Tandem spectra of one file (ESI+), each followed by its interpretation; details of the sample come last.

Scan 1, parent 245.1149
MZ=70.0650 int=2 | MZ=80.0494 int=1 | MZ=81.0446 int=3 | MZ=93.0447 int=2 | MZ=120.0807 int=1 | MZ=122.0712 int=13 label=C6H8N3+ | MZ=135.0664 int=35 label=C6H7N4+ | MZ=147.0665 int=28 label=C7H7N4+ loss of C4H6N2O | MZ=148.0745 int=1 | MZ=149.0822 int=1 | MZ=159.0665 int=4 | MZ=165.0770 int=1 | MZ=173.0826 int=1 | MZ=185.0823 int=2 | MZ=186.0777 int=3 | MZ=200.0932 int=9 label=C10H10N5+ loss of CH3NO | MZ=210.0776 int=3 | MZ=227.1042 int=100 label=C11H11N6+ loss of H2O | MZ=245.1147 int=49 label=C11H13N6O+ (precursor)
Result: C11H13N6O+; most likely C11H12N6O as [M+H]+. No structure assigned. Estimated probability 0.77. tR 1.1 min.

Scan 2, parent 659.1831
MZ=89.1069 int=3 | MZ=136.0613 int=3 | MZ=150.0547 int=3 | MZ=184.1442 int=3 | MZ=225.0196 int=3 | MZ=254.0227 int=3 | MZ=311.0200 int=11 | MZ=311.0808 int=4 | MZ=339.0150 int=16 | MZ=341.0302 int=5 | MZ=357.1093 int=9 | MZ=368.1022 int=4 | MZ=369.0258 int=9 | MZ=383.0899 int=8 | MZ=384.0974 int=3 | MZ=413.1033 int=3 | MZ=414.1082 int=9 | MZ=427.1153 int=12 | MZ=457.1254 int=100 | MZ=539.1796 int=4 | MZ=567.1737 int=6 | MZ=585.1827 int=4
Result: C28H26F3N8O8+ fits the precursor and fragments; [M+H]+ of C28H25F3N8O8. Structure not assigned. tR 1.1 min.

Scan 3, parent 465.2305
MZ=68.0495 int=8 label=C4H6N+ | MZ=72.0808 int=100 label=C4H10N+ | MZ=86.0600 int=25 label=C4H8NO+ | MZ=89.1073 int=41 label=C4H13N2+ | MZ=113.0710 int=22 label=C5H9N2O+ | MZ=114.0550 int=5 label=C5H8NO2+ | MZ=131.0816 int=11 label=C5H11N2O2+ | MZ=146.0448 int=3 | MZ=159.0765 int=3 | MZ=173.0560 int=8 label=C6H9N2O4+ | MZ=191.0664 int=14 label=C6H11N2O5+ | MZ=200.1395 int=5 label=C9H18N3O2+ | MZ=201.0508 int=9 label=C7H9N2O5+ | MZ=212.1397 int=3 | MZ=218.0775 int=3 | MZ=219.0616 int=7 | MZ=229.1664 int=5 label=C10H21N4O2+ | MZ=236.0882 int=4 | MZ=247.1769 int=19 label=C10H23N4O3+ | MZ=334.2089 int=14 label=C13H28N5O5+ | MZ=359.1199 int=6 | MZ=465.2304 int=35 label=C17H33N6O9+ (precursor)
Result: C17H33N6O9+; most likely C17H32N6O9 as [M+H]+. No structure assigned. Estimated probability 0.96. tR 1.1 min.
Chance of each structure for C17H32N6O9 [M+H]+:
- 17% NCCCCNC(=O)C(CCCN(O)C=O)NC(=O)C(CO)NC(=O)C(N)C(O)C(=O)O (in silico)
- 83% none of these

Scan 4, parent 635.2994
MZ=84.0804 int=7 label=C5H10N+ | MZ=86.0596 int=30 label=C4H8NO+ | MZ=89.1069 int=32 label=C4H13N2+ | MZ=98.0597 int=22 label=C5H8NO+ | MZ=113.0705 int=17 label=C5H9N2O+ | MZ=114.0545 int=8 label=C5H8NO2+ | MZ=115.0862 int=14 label=C5H11N2O+ | MZ=117.1017 int=24 label=C5H13N2O+ | MZ=131.0810 int=13 label=C5H11N2O2+ | MZ=143.0811 int=17 label=C6H11N2O2+ | MZ=171.0759 int=18 label=C7H11N2O3+ | MZ=184.1441 int=15 label=C9H18N3O+ | MZ=247.1765 int=26 label=C10H23N4O3+ | MZ=256.0924 int=9 label=C10H14N3O5+ | MZ=257.1606 int=8 label=C11H21N4O3+ | MZ=284.0883 int=9 | MZ=334.2086 int=19 label=C13H28N5O5+ | MZ=343.1254 int=10 | MZ=359.1196 int=8 | MZ=371.1202 int=7 | MZ=617.2881 int=6 label=C24H41N8O11+ loss of H2O | MZ=635.2991 int=100 label=C24H43N8O12+ (precursor)
Result: C24H43N8O12+; most likely C24H42N8O12 as [M+H]+. No structure assigned. Estimated probability 0.90. tR 1.1 min.
Chance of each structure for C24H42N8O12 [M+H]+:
- 16% NCCCCNC(=O)C(CCCN(O)C=O)NC(=O)C(CO)NC(=O)C(NC(=O)C(CCCNC=O)NC=O)C(O)C(=O)O (in silico)
- 84% none of these

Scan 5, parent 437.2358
MZ=70.0651 int=2 | MZ=72.0807 int=100 label=C4H10N+ | MZ=86.0599 int=8 label=C4H8NO+ | MZ=89.1072 int=45 label=C4H13N2+ | MZ=113.0708 int=1 | MZ=114.0549 int=8 label=C5H8NO2+ | MZ=128.0341 int=1 | MZ=131.0815 int=36 label=C5H11N2O2+ | MZ=145.0606 int=1 | MZ=146.0446 int=3 | MZ=173.0558 int=7 label=C6H9N2O4+ | MZ=173.0922 int=1 | MZ=184.1444 int=1 | MZ=191.0663 int=15 label=C6H11N2O5+ | MZ=200.1029 int=2 | MZ=218.1137 int=6 label=C8H16N3O4+ | MZ=219.0614 int=4 label=C7H11N2O6+ | MZ=285.1202 int=1 | MZ=313.1146 int=1 | MZ=331.1250 int=4 | MZ=349.1354 int=4 label=C12H21N4O8+ loss of C4H12N2 | MZ=437.2354 int=4 label=C16H33N6O8+ (precursor)
Result: C16H33N6O8+; most likely C16H32N6O8 as [M+H]+. No structure assigned. Estimated probability 0.95. tR 1.1 min.

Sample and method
Species: Burkholderia
Acquired on: Orbitrap ID-X
Preparation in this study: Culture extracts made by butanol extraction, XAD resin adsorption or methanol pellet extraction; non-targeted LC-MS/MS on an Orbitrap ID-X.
Sample metadata: method: Orbitrap ID-X LC-MS/MS; extract: XAD resin
Study: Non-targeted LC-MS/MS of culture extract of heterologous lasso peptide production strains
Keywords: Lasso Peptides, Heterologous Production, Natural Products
